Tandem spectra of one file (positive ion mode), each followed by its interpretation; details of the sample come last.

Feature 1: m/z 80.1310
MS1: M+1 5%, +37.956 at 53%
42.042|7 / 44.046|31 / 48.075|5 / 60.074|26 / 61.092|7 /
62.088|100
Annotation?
Unknown. RT 492 s. CE 35.

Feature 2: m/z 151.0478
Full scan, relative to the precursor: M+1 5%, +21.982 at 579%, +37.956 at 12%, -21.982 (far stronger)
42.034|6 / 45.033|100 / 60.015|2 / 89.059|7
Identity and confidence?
Ion formula C5H8N2NaO2+; adduct and structure open. Another ion of the same compound would help confirm this. RT 493 s. CE 35.
Assigned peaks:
- 45.033 C2H5O+
- 42.034 C2H4N+

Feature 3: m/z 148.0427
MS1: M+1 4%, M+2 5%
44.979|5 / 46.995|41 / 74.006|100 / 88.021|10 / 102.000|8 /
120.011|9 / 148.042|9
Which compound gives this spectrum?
Ion formula C5H10NO2S+; adduct and structure open. Class: Carboxylic acids and derivatives. RT 497 s. CE 35.
Assigned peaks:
- 148.042 precursor
- 120.011 C3H6NO2S+
- 102.000 C3H4NOS+
- 88.021 C3H6NS+
- 74.006 C2H4NS+
- 46.995 CH3S+
- 44.979 CHS+

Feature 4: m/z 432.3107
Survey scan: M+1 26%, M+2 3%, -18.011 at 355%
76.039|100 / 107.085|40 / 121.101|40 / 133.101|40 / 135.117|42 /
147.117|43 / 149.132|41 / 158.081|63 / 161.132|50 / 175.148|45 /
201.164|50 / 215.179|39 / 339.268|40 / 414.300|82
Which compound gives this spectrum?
Ion formula C26H42NO4+; adduct and structure open. RT 501 s. CE 35.
Assigned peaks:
- 339.268 C24H35O+
- 215.179 C16H23+
- 201.164 C15H21+
- 175.148 C13H19+
- 161.132 C12H17+
- 158.081 C7H12NO3+
- 149.132 C11H17+
- 147.117 C11H15+
- 135.117 C10H15+
- 133.101 C10H13+
- 121.101 C9H13+
- 107.085 C8H11+
- 76.039 C2H6NO2+

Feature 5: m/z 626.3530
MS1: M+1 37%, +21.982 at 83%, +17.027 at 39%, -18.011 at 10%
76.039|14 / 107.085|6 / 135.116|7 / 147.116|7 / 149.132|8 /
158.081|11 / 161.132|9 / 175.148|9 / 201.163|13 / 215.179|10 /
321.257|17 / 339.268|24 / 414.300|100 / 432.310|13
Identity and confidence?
Ion C32H52NO11+, likely [M+H]+ of C32H51NO11; structure open. Class: Steroids and steroid derivatives. RT 501 s. CE 35.
Candidates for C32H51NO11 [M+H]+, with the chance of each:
- Glycochenodeoxycholic acid 3-glucuronide, CC(CCC(=O)NCC(=O)O)C1CCC2C3C(O)CC4CC(OC5OC(C(=O)O)C(O)C(O)C5O)CCC4(C)C3CCC12C (17%)
- CC(CCC(=O)NCC(=O)O)C1CCC2C3CCC4CC(OC5OC(C(=O)O)C(O)C(O)C5O)CCC4(C)C3CC(O)C12C (in silico) (12%)
- none of these (71%)
Assigned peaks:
- 432.310 C26H42NO4+
- 414.300 C26H40NO3+
- 339.268 C24H35O+
- 321.257 C24H33+
- 215.179 C16H23+
- 201.163 C15H21+
- 175.148 C13H19+
- 161.132 C12H17+
- 158.081 C7H12NO3+
- 149.132 C11H17+
- 147.116 C11H15+
- 135.116 C10H15+
- 107.085 C8H11+
- 76.039 C2H6NO2+

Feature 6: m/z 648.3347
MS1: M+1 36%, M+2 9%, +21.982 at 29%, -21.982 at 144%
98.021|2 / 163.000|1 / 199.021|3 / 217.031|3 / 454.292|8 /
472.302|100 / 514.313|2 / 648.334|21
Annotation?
Ion C32H51NNaO11+, likely [M+Na]+ of C32H51NO11; structure open. Class: Steroids and steroid derivatives. RT 502 s. CE 35.
Candidates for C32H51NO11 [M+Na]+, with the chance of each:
- CC(CCC(=O)NCC(=O)O)C1CCC2C3CCC4CC(OC5OC(C(=O)O)C(O)C(O)C5O)CCC4(C)C3CC(O)C12C (in silico) (9%)
- Glycochenodeoxycholic acid 3-glucuronide, CC(CCC(=O)NCC(=O)O)C1CCC2C3C(O)CC4CC(OC5OC(C(=O)O)C(O)C(O)C5O)CCC4(C)C3CCC12C (7%)
- none of these (84%)
Assigned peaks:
- 648.334 precursor
- 472.302 C26H43NNaO5+
- 454.292 C26H41NNaO4+

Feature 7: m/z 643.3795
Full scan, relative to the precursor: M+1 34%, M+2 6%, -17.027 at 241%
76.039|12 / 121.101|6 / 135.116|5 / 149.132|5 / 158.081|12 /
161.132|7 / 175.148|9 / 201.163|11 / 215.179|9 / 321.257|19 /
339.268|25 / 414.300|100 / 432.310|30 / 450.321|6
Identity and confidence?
Ion C32H55N2O11+, likely [M+NH4]+ of C32H51NO11; structure open. RT 503 s. CE 35.
Candidates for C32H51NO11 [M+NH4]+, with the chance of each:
- Glycochenodeoxycholic acid 3-glucuronide, CC(CCC(=O)NCC(=O)O)C1CCC2C3C(O)CC4CC(OC5OC(C(=O)O)C(O)C(O)C5O)CCC4(C)C3CCC12C (30%)
- none of these (70%)
Assigned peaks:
- 450.321 C26H44NO5+
- 432.310 C26H42NO4+
- 414.300 C26H40NO3+
- 339.268 C24H35O+
- 321.257 C24H33+
- 215.179 C16H23+
- 201.163 C15H21+
- 175.148 C13H19+
- 161.132 C12H17+
- 158.081 C7H12NO3+
- 149.132 C11H17+
- 135.116 C10H15+
- 121.101 C9H13+
- 76.039 C2H6NO2+

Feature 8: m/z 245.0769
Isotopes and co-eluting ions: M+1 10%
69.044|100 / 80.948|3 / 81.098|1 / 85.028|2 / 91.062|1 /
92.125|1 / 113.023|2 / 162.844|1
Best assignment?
Ion C9H13N2O6+, likely [M+H]+ of C9H12N2O6; structure open. RT 503 s. CE 35.
Candidates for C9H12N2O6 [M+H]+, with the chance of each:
- O=C(O)C1OC(n2ccnc2)C(O)C(O)C1O (in silico) (14%)
- O=C(O)C1OC(n2cccn2)C(O)C(O)C1O (in silico) (6%)
- none of these (80%)
Assigned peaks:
- 69.044 C3H5N2+

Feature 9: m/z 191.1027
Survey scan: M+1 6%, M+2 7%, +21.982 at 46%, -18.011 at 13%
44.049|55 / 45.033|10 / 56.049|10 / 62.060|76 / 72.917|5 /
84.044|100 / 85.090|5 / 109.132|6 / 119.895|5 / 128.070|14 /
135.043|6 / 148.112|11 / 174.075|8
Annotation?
Ion formula C7H15N2O4+; adduct and structure open. Another ion of the same compound would help confirm this. RT 506 s. CE 35.
Assigned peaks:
- 174.075 C7H12NO4+
- 128.070 C6H10NO2+
- 84.044 C4H6NO+
- 62.060 C2H8NO+
- 56.049 C3H6N+
- 45.033 C2H5O+
- 44.049 C2H6N+

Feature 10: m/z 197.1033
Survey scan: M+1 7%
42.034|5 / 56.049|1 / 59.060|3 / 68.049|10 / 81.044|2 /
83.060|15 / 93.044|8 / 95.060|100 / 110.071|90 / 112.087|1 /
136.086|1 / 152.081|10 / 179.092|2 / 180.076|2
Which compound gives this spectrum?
Ion C8H13N4O2+, likely [M+H]+ of C8H12N4O2; structure open. Class: Carboxylic acids and derivatives. RT 509 s. CE 35.
Candidates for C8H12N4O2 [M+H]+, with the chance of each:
- 2-acetamido-3-(1H-imidazol-5-yl)propanamide, CC(=O)NC(Cc1cnc[nH]1)C(N)=O (43%)
- N-acetyl-2-amino-3-(1H-imidazol-5-yl)propanamide, CC(=O)NC(=O)C(N)Cc1cnc[nH]1 (32%)
- none of these (25%)
Assigned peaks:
- 152.081 C7H10N3O+
- 110.071 C5H8N3+
- 95.060 C5H7N2+
- 93.044 C5H5N2+
- 83.060 C4H7N2+
- 68.049 C4H6N+
- 42.034 C2H4N+

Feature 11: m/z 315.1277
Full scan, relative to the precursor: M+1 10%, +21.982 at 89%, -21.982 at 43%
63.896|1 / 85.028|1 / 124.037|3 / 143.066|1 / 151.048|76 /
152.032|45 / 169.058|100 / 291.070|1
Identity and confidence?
Ion formula C10H20N4NaO6+; adduct and structure open. Class: Carboxylic acids and derivatives. RT 510 s. CE 35.
Assigned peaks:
- 169.058 C5H10N2NaO3+
- 152.032 C5H7NNaO3+
- 151.048 C5H8N2NaO2+

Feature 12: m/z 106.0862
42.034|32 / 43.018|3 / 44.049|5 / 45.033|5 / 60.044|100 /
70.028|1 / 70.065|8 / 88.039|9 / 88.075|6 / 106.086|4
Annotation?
Ion C4H12NO2+, likely [M+H]+ of C4H11NO2; structure open. RT 513 s. CE 35.
Candidates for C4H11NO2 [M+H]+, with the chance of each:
- Diethanolamine, OCCNCCO (13%)
- none of these (87%)
Assigned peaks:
- 106.086 precursor
- 88.075 C4H10NO+
- 70.065 C4H8N+
- 60.044 C2H6NO+
- 45.033 C2H5O+
- 44.049 C2H6N+
- 42.034 C2H4N+

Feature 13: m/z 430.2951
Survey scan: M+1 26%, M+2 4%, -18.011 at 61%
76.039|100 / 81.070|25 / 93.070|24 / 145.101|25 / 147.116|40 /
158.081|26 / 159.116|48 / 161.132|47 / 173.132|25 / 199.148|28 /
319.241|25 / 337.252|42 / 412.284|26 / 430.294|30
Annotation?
Ion formula C26H40NO4+; adduct and structure open. Class: Steroids and steroid derivatives. RT 514 s. CE 35.
Assigned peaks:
- 430.294 precursor
- 412.284 C26H38NO3+
- 337.252 C24H33O+
- 319.241 C24H31+
- 199.148 C15H19+
- 173.132 C13H17+
- 161.132 C12H17+
- 159.116 C12H15+
- 158.081 C7H12NO3+
- 147.116 C11H15+
- 145.101 C11H13+
- 93.070 C7H9+
- 81.070 C6H9+
- 76.039 C2H6NO2+

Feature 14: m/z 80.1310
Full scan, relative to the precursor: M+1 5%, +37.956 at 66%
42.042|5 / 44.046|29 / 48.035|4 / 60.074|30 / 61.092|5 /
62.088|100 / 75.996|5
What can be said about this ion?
Unassigned. RT 517 s. CE 35.

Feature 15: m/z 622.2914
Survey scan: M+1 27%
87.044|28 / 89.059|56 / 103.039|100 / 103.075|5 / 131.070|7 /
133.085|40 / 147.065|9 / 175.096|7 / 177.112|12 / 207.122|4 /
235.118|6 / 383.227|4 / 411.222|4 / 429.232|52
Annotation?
Ion C24H48NO17+, likely [M+NH4]+ of C24H44O17; structure open. Class: Organooxygen compounds. RT 522 s. CE 35.
Candidates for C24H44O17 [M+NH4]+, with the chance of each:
- O=C(COCCOCCOCCOCCOCCOCCOCCOCCO)OC1OC(C(=O)O)C(O)C(O)C1O (in silico) (14%)
- none of these (86%)
Assigned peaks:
- 429.232 C18H37O11+
- 411.222 C18H35O10+
- 383.227 C17H35O9+
- 235.118 C10H19O6+
- 207.122 C9H19O5+
- 177.112 C8H17O4+
- 175.096 C8H15O4+
- 147.065 C6H11O4+
- 133.085 C6H13O3+
- 131.070 C6H11O3+
- 103.075 C5H11O2+
- 103.039 C4H7O3+
- 89.059 C4H9O2+
- 87.044 C4H7O2+

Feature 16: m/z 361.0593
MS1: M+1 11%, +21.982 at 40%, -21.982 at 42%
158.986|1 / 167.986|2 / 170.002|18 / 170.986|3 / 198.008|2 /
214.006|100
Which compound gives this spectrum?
Unknown. RT 537 s. CE 35.

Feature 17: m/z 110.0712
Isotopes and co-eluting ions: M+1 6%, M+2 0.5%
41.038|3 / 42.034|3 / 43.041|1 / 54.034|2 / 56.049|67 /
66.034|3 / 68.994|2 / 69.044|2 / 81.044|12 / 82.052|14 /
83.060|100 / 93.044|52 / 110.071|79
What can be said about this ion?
Ion formula C5H8N3+; adduct and structure open. May be an in-source fragment. RT 538 s. CE 35.
Assigned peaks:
- 110.071 precursor
- 93.044 C5H5N2+
- 83.060 C4H7N2+
- 81.044 C4H5N2+
- 56.049 C3H6N+

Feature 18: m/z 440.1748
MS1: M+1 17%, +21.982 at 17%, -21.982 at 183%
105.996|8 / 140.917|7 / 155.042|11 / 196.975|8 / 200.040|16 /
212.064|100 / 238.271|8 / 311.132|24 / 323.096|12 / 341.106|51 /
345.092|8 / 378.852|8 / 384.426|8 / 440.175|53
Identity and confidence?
Ion C16H27N5NaO8+, likely [M+Na]+ of C16H27N5O8; structure open. RT 540 s. CE 35.
Candidates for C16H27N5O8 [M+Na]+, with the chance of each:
- CC(C)C(NC(=O)CNC(=O)C(CC(N)=O)NC(=O)CCC(N)C(=O)O)C(=O)O (in silico) (11%)
- none of these (89%)
Assigned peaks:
- 440.175 precursor
- 341.106 C11H18N4NaO7+
- 323.096 C11H16N4NaO6+
- 311.132 C11H20N4NaO5+
- 212.064 C6H11N3NaO4+
- 155.042 C4H8N2NaO3+

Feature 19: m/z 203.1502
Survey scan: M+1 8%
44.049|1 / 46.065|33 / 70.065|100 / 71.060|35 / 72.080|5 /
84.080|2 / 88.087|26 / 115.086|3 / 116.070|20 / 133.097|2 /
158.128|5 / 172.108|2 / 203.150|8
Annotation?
Symmetric dimethylarginine, CN=C(NC)NCCCC(N)C(=O)O; C8H18N4O2, [M+H]+. No standard was run. Class: Carboxylic acids and derivatives. RT 542 s. CE 35.
Candidates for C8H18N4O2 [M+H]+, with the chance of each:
- Symmetric dimethylarginine, CN=C(NC)NCCCC(N)C(=O)O (92%)
- none of these (8%)
Assigned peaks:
- 203.150 precursor
- 158.128 C7H16N3O+
- 116.070 C5H10NO2+ (*CCCC(N)C(=O)O)
- 88.087 C3H10N3+
- 72.080 C4H10N+
- 71.060 C3H7N2+
- 70.065 C4H8N+
- 46.065 C2H8N+

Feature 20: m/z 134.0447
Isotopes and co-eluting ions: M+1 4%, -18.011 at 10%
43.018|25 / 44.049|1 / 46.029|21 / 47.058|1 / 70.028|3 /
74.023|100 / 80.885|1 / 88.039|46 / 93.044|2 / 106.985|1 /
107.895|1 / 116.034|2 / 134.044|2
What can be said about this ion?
[M+H]+ of Aspartic acid (C4H7NO4); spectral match. NC(CC(=O)O)C(=O)O. RT 544 s. CE 35.
Assigned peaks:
- 134.044 precursor
- 116.034 C4H6NO3+
- 88.039 C3H6NO2+
- 74.023 C2H4NO2+
- 70.028 C3H4NO+
- 46.029 CH4NO+
- 44.049 C2H6N+
- 43.018 C2H3O+

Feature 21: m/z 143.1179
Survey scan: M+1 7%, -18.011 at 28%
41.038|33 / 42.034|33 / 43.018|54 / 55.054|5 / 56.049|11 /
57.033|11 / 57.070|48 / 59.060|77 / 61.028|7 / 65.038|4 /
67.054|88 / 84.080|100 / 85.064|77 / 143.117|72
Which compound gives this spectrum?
Ion formula C7H15N2O+; adduct and structure open. May be an in-source fragment. RT 546 s. CE 35.
Assigned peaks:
- 143.117 precursor
- 85.064 C5H9O+
- 84.080 C5H10N+
- 67.054 C5H7+
- 59.060 C2H7N2+
- 57.070 C4H9+
- 57.033 C3H5O+
- 56.049 C3H6N+
- 55.054 C4H7+
- 43.018 C2H3O+
- 42.034 C2H4N+
- 41.038 C3H5+

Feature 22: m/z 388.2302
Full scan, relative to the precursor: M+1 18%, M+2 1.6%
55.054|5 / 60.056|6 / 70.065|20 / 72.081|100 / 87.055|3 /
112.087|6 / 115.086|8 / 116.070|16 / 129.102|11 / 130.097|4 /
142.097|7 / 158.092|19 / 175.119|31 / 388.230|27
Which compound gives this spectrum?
Ion C15H30N7O5+, likely [M+H]+ of C15H29N7O5; structure open. Class: Polypeptides. RT 546 s. CE 35.
Assigned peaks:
- 388.230 precursor
- 175.119 C6H15N4O2+
- 158.092 C6H12N3O2+
- 142.097 C6H12N3O+
- 130.097 C5H12N3O+
- 129.102 C6H13N2O+
- 116.070 C5H10NO2+
- 115.086 C5H11N2O+
- 112.087 C5H10N3+
- 72.081 C4H10N+
- 70.065 C4H8N+
- 55.054 C4H7+

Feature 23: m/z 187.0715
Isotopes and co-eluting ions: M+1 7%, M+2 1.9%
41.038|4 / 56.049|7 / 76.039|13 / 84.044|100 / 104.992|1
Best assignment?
Ion formula C7H11N2O4+; adduct and structure open. RT 549 s. CE 35.
Candidates, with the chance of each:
- NC(CCC(=O)O)C(=O)NCC(=O)O as [M+H-H2O]+ (12%)
- Pyroglutamylglycine, O=C(O)CNC(=O)C1CCC(O)=N1 as [M+H]+ (8%)
- none of these (80%)
Assigned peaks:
- 84.044 C4H6NO+
- 76.039 C2H6NO2+
- 56.049 C3H6N+

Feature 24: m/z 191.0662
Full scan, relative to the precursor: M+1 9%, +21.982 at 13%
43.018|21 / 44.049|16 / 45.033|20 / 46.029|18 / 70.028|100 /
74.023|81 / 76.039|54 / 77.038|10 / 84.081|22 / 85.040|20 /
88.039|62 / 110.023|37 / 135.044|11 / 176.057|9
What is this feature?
Ion C6H11N2O5+, likely [M+H]+ of C6H10N2O5; structure open. RT 551 s. CE 35.
Candidates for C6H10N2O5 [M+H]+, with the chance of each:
- H-ASP(GLY-OH)-OH, NC(CC(=O)NCC(=O)O)C(=O)O (56%)
- NC(CC(=O)O)C(=O)NCC(=O)O (8%)
- none of these (36%)
Assigned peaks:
- 110.023 C5H4NO2+
- 88.039 C3H6NO2+
- 85.040 C3H5N2O+
- 84.081 C5H10N+
- 76.039 C2H6NO2+
- 74.023 C2H4NO2+
- 70.028 C3H4NO+
- 46.029 CH4NO+
- 45.033 C2H5O+
- 44.049 C2H6N+
- 43.018 C2H3O+

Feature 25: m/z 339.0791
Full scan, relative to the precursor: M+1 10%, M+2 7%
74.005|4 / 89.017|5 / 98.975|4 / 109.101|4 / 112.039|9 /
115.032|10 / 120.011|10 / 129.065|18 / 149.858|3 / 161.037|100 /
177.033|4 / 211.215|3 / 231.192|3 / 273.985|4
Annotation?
Ion C10H19N4O5S2+, likely [M+H]+ of C10H18N4O5S2; structure open. Class: Carboxylic acids and derivatives. RT 553 s. CE 35.
Assigned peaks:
- 177.033 C5H9N2O3S+
- 161.037 C5H9N2O2S+
- 129.065 C5H9N2O2+
- 120.011 C3H6NO2S+
- 115.032 C4H7N2S+
- 112.039 C5H6NO2+
- 98.975 H3O4S+
- 89.017 C2H5N2S+
- 74.005 C2H4NS+

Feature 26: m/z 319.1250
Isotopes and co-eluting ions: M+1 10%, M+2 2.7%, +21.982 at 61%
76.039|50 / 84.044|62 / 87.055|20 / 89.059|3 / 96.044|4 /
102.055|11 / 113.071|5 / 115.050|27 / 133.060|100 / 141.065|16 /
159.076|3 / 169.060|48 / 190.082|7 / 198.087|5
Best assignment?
Ion C11H19N4O7+, likely [M+H]+ of C11H18N4O7; structure open. Class: Polypeptides. RT 553 s. CE 35.
Candidates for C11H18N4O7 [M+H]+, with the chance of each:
- NC(CCC(=O)O)C(=O)NCC(=O)NCC(=O)NCC(=O)O (in silico) (21%)
- none of these (79%)
Assigned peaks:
- 198.087 C8H12N3O3+
- 190.082 C6H12N3O4+
- 169.060 C7H9N2O3+
- 141.065 C6H9N2O2+
- 133.060 C4H9N2O3+
- 115.050 C4H7N2O2+
- 113.071 C5H9N2O+
- 102.055 C4H8NO2+
- 96.044 C5H6NO+
- 87.055 C3H7N2O+
- 84.044 C4H6NO+
- 76.039 C2H6NO2+

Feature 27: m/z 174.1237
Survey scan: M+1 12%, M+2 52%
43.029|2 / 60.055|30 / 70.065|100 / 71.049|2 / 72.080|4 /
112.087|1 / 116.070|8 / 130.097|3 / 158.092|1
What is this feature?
Ion C7H16N3O2+, likely [M+H]+ of C7H15N3O2; structure open. Class: Carboxylic acids and derivatives. RT 554 s. CE 35.
Candidates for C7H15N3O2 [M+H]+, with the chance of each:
- NIO, CC(=N)NCCCC(N)C(=O)O (26%)
- none of these (74%)
Assigned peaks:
- 116.070 C5H10NO2+
- 70.065 C4H8N+

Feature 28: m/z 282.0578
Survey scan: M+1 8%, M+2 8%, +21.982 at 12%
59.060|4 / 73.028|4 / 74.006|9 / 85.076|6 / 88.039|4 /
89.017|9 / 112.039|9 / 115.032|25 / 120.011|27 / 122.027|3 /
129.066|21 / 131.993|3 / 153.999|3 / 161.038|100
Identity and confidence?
Ion C8H16N3O4S2+, likely [M+H]+ of C8H15N3O4S2; structure open. Class: Carboxylic acids and derivatives. RT 555 s. CE 35.
Candidates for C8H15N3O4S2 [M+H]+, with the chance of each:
- CC(N)=NC(CSSCC(N)C(=O)O)C(=O)O (in silico) (18%)
- NC=CC(N)(CSSCC(N)C(=O)O)C(=O)O (6%)
- none of these (76%)
Assigned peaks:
- 161.038 C5H9N2O2S+
- 129.066 C5H9N2O2+
- 120.011 C3H6NO2S+
- 115.032 C4H7N2S+
- 112.039 C5H6NO2+
- 89.017 C2H5N2S+
- 85.076 C4H9N2+
- 74.006 C2H4NS+

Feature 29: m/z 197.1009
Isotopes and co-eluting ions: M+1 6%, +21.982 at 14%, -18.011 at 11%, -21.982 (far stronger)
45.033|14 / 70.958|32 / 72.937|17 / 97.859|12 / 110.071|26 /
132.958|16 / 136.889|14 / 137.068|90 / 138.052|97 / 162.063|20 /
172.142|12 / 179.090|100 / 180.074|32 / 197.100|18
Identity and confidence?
Level 3: C6H14N4O2 | [M+Na]+ | Arginine or isomer | N=C(N)NCCCC(N)C(=O)O. RT 555 s. CE 35.
Assigned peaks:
- 197.100 precursor
- 180.074 C6H11N3NaO2+
- 179.090 C6H12N4NaO+
- 138.052 C5H9NNaO2+
- 137.068 C5H10N2NaO+
- 110.071 C5H8N3+

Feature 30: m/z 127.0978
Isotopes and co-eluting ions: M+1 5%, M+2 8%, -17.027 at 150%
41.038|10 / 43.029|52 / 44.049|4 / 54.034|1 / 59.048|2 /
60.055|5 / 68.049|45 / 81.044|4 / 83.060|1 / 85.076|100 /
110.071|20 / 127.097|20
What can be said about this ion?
Ion C5H11N4+, likely [M+H]+ of C5H10N4; structure open. Class: Organonitrogen compounds. RT 556 s. CE 35.
Candidates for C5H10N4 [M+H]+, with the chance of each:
- 2-(3-cyanopropyl)guanidine, N#CCCCN=C(N)N (50%)
- CC1CC=NN1C(=N)N (in silico) (3%)
- none of these (47%)
Assigned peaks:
- 127.097 precursor
- 110.071 C5H8N3+
- 85.076 C4H9N2+
- 68.049 C4H6N+
- 44.049 C2H6N+
- 41.038 C3H5+

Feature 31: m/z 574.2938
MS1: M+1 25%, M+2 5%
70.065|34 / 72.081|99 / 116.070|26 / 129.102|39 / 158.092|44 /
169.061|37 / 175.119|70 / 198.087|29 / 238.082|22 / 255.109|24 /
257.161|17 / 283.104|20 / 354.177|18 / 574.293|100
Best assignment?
Ion C22H40N9O9+, likely [M+H]+ of C22H39N9O9; structure open. Class: Polypeptides. RT 556 s. CE 35.
Assigned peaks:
- 574.293 precursor
- 354.177 C15H24N5O5+
- 257.161 C11H21N4O3+
- 198.087 C8H12N3O3+
- 175.119 C6H15N4O2+
- 169.061 C7H9N2O3+
- 158.092 C6H12N3O2+
- 129.102 C6H13N2O+
- 116.070 C5H10NO2+
- 72.081 C4H10N+
- 70.065 C4H8N+

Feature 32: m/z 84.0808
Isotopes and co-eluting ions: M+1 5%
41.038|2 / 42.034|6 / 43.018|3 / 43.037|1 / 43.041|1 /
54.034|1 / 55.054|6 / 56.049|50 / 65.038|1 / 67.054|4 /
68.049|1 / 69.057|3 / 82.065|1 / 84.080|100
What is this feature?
Ion formula C5H10N+; adduct and structure open. RT 557 s. CE 35.
Assigned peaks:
- 84.080 precursor
- 67.054 C5H7+
- 56.049 C3H6N+
- 55.054 C4H7+
- 42.034 C2H4N+
- 41.038 C3H5+

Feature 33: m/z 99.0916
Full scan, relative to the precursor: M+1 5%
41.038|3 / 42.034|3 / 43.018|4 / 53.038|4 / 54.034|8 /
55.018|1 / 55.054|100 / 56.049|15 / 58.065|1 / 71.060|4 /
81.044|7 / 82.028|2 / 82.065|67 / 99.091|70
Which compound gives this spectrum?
Ion formula C5H11N2+; adduct and structure open. RT 558 s. CE 35.
Candidates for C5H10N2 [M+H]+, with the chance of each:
- 5-aminopentanenitrile, N#CCCCCN (44%)
- none of these (56%)
Assigned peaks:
- 99.091 precursor
- 82.065 C5H8N+
- 56.049 C3H6N+
- 55.054 C4H7+
- 54.034 C3H4N+

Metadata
Organism or sample type: Homo sapiens
Mass spectrometer: Thermo Orbitrap Fusion Lumos Tribrid
Clinical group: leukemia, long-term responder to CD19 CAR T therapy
Material: bone marrow serum
Treatment: CD19 CAR T cell therapy
Time: day 28 after CAR T infusion
Method: HILIC positive
Sample: sample source: Bone marrow serum
Project: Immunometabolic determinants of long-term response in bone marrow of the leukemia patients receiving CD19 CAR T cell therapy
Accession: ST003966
